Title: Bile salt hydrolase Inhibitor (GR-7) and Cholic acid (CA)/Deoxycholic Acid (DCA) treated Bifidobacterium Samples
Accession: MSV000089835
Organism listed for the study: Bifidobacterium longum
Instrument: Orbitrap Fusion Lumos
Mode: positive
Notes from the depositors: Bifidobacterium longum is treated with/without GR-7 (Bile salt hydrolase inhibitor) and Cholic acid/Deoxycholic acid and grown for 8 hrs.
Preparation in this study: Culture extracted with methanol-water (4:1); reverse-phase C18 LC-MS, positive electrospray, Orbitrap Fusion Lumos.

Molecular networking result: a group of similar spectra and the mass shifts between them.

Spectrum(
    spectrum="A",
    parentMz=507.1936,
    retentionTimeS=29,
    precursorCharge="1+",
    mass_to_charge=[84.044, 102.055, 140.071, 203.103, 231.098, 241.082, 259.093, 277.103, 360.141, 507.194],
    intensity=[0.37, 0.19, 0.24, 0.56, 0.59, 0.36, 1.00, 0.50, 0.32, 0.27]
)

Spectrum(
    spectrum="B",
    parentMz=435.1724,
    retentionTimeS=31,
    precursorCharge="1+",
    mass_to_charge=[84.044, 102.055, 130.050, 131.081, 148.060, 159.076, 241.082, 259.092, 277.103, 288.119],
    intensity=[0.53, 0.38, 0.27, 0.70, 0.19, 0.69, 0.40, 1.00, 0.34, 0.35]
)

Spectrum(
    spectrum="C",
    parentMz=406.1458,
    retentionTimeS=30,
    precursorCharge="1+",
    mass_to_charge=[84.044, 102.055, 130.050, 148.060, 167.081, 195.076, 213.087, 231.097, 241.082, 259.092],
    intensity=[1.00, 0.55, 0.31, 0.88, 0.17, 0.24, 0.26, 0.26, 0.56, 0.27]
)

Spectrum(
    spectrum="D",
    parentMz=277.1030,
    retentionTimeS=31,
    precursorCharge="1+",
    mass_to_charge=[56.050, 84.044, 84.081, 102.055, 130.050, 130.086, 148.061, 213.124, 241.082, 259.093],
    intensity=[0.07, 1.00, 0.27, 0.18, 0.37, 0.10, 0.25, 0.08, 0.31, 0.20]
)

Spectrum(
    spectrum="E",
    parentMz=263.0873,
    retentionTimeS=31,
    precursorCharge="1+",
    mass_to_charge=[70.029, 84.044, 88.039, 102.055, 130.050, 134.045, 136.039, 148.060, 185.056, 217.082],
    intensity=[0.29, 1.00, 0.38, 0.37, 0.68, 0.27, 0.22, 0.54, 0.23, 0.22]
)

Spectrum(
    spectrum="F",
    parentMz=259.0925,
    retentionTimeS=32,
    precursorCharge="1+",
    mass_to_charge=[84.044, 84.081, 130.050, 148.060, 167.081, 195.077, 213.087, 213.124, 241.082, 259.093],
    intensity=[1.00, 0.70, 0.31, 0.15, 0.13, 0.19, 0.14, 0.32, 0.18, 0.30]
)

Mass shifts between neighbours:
E to C: +143.058, +C6H9NO3
D to C: +129.043, +C5H7NO3
C to B: +29.027, +CH3N
F to D: +18.010, +H2O
B to A: +72.021, +C3H4O2

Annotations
E: Tentative: Asp-Glu (C9H14N2O7, [M+H]+), NC(CC(=O)O)C(=O)NC(CCC(=O)O)C(=O)O, or a close isomer.
C: The ion is C15H24N3O10+.
D: Fragment formulas: 259.093 C10H15N2O6+, 241.082 C10H13N2O5+, 148.061 C5H10NO4+, 130.050 C5H8NO3+, 84.081 C5H10N+, 84.044 C4H6NO+. The ion is C10H17N2O7+.
B: Ion C16H27N4O10+, likely [M+H]+ of C16H26N4O10; structure open. Class: Polypeptides.
F: The ion is C10H15N2O6+. Possibly an in-source product of B.
A: Ion C19H31N4O12+, likely [M+H]+ of C19H30N4O12; structure open. Class: Polypeptides.
